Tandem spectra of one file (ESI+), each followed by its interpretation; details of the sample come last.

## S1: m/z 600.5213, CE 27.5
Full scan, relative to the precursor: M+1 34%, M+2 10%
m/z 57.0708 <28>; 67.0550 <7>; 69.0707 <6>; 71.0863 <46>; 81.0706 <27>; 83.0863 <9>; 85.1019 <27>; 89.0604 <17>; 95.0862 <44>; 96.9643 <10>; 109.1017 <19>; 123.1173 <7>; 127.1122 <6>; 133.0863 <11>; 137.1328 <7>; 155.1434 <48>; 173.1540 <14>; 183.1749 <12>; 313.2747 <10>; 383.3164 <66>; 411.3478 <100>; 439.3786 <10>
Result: Level 3: TG 32:0 | C35H66O6 | [M+NH4]+. Observed at 721 s.
Peak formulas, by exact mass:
m/z 411.3478 C25H47O4+
m/z 383.3164 C23H43O4+
m/z 313.2747 C19H37O3+
m/z 183.1749 C12H23O+
m/z 173.1540 C10H21O2+
m/z 155.1434 C10H19O+
m/z 127.1122 C8H15O+
m/z 109.1017 C8H13+
m/z 95.0862 C7H11+
m/z 85.1019 C6H13+
m/z 83.0863 C6H11+
m/z 81.0706 C6H9+
m/z 71.0863 C5H11+
m/z 69.0707 C5H9+
m/z 67.0550 C5H7+
m/z 57.0708 C4H9+

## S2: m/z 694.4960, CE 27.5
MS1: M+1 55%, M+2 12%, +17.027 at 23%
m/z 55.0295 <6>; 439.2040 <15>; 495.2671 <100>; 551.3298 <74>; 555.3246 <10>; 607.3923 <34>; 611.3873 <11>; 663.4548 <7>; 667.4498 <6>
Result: No confident match or formula. Observed at 643 s.

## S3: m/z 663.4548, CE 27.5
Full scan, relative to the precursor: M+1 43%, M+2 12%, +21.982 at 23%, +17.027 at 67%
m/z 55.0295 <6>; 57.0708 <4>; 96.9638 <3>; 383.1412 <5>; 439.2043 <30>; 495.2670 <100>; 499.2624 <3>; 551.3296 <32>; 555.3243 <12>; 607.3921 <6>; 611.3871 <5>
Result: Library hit: Tris(2,4-di-tert-butylphenyl)phosphate; C42H63O4P; [M+H]+; CC(C)(C)c1ccc(OP(=O)(Oc2ccc(C(C)(C)C)cc2C(C)(C)C)Oc2ccc(C(C)(C)C)cc2C(C)(C)C)c(C(C)(C)C)c1. Stereochemistry is not determined. Belongs to Organic phosphoric acids and derivatives. Observed at 737 s.
Peak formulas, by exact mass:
m/z 607.3921 C38H56O4P+
m/z 551.3296 C34H48O4P+
m/z 495.2670 C30H40O4P+
m/z 439.2043 C26H32O4P+
m/z 383.1412 C22H24O4P+

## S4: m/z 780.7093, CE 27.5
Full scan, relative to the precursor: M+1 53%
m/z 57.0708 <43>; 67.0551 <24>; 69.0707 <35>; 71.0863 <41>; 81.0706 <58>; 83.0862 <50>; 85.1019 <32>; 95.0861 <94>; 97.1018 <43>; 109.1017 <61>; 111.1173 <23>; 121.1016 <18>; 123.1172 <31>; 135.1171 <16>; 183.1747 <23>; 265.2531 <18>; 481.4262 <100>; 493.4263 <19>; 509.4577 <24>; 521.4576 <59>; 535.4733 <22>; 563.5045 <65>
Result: Level 3: TG 45:1 | C48H90O6 | [M+NH4]+. Observed at 1121 s.
Peak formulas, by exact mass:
m/z 563.5045 C36H67O4+
m/z 535.4733 C34H63O4+
m/z 521.4576 C33H61O4+
m/z 509.4577 C32H61O4+
m/z 493.4263 C31H57O4+
m/z 481.4262 C30H57O4+
m/z 265.2531 C18H33O+
m/z 183.1747 C12H23O+
m/z 111.1173 C8H15+
m/z 109.1017 C8H13+
m/z 97.1018 C7H13+
m/z 95.0861 C7H11+
m/z 85.1019 C6H13+
m/z 83.0862 C6H11+
m/z 81.0706 C6H9+
m/z 71.0863 C5H11+
m/z 69.0707 C5H9+
m/z 67.0551 C5H7+
m/z 57.0708 C4H9+

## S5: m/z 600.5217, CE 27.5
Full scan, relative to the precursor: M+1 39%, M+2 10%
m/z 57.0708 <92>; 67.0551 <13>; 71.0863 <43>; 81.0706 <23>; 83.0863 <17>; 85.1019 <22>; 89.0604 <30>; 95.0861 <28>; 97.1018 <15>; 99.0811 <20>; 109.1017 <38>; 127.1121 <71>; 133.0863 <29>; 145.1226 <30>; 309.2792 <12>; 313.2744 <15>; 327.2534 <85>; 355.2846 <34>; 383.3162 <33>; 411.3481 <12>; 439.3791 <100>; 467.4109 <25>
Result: Level 3: TG 32:0 | C35H66O6 | [M+NH4]+. Observed at 742 s.
Peak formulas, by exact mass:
m/z 467.4109 C29H55O4+
m/z 439.3791 C27H51O4+
m/z 411.3481 C25H47O4+
m/z 383.3162 C23H43O4+
m/z 327.2534 C19H35O4+
m/z 313.2744 C19H37O3+
m/z 309.2792 C20H37O2+
m/z 145.1226 C8H17O2+
m/z 127.1121 C8H15O+
m/z 109.1017 C8H13+
m/z 99.0811 C6H11O+
m/z 97.1018 C7H13+
m/z 95.0861 C7H11+
m/z 85.1019 C6H13+
m/z 83.0863 C6H11+
m/z 81.0706 C6H9+
m/z 71.0863 C5H11+
m/z 67.0551 C5H7+
m/z 57.0708 C4H9+

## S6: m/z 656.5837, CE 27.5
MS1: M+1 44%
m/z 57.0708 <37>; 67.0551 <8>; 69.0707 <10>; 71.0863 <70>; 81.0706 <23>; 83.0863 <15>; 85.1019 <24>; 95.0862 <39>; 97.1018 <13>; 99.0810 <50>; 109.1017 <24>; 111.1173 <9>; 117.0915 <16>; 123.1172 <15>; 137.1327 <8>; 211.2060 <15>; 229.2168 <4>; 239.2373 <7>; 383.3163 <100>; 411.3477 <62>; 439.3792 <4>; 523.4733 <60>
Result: [M+NH4]+ of TG 36:0, C39H74O6 (rule-based lipid annotation). Sum composition; the individual chains are not resolved. Observed at 915 s.
Peak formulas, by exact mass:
m/z 523.4733 C33H63O4+
m/z 439.3792 C27H51O4+
m/z 411.3477 C25H47O4+
m/z 383.3163 C23H43O4+
m/z 239.2373 C16H31O+
m/z 229.2168 C14H29O2+
m/z 211.2060 C14H27O+
m/z 117.0915 C6H13O2+
m/z 111.1173 C8H15+
m/z 109.1017 C8H13+
m/z 99.0810 C6H11O+
m/z 97.1018 C7H13+
m/z 95.0862 C7H11+
m/z 85.1019 C6H13+
m/z 83.0863 C6H11+
m/z 81.0706 C6H9+
m/z 71.0863 C5H11+
m/z 69.0707 C5H9+
m/z 67.0551 C5H7+
m/z 57.0708 C4H9+

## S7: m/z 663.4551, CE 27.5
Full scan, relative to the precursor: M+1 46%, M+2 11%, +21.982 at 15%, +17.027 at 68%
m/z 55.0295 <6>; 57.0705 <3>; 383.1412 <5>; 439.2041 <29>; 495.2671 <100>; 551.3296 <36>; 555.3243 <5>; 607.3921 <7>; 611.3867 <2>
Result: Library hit: Tris(2,4-di-tert-butylphenyl)phosphate; C42H63O4P; [M+H]+; CC(C)(C)c1ccc(OP(=O)(Oc2ccc(C(C)(C)C)cc2C(C)(C)C)Oc2ccc(C(C)(C)C)cc2C(C)(C)C)c(C(C)(C)C)c1. Class: Organic phosphoric acids and derivatives. Observed at 640 s.
Peak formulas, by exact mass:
m/z 607.3921 C38H56O4P+
m/z 551.3296 C34H48O4P+
m/z 495.2671 C30H40O4P+
m/z 439.2041 C26H32O4P+
m/z 383.1412 C22H24O4P+

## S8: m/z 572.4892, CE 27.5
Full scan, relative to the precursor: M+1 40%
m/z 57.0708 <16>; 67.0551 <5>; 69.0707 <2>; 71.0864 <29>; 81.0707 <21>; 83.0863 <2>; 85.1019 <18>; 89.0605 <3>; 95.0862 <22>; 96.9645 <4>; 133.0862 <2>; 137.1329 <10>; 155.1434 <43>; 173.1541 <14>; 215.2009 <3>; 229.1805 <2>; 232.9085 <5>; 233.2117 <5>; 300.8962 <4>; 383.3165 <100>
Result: Level 3: TG 30:0 | C33H62O6 | [M+NH4]+. Sum composition; the individual chains are not resolved. Observed at 633 s.
Peak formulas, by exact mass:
m/z 383.3165 C23H43O4+
m/z 233.2117 C13H29O3+
m/z 173.1541 C10H21O2+
m/z 155.1434 C10H19O+
m/z 95.0862 C7H11+
m/z 85.1019 C6H13+
m/z 81.0707 C6H9+
m/z 71.0864 C5H11+
m/z 67.0551 C5H7+
m/z 57.0708 C4H9+

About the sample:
Sample origin: Homo sapiens
Acquired on: Thermo Q Exactive Orbitrap
Sample: clinical group: healthy; extract: hexane phase (neutral lipids); material: adipose tissue; extraction phase: HEX; sample source: Abdominal WAT; chromatography: Reversed phase; Thermo Accucore C18 (150 x 2.1mm,2.6um)
Study: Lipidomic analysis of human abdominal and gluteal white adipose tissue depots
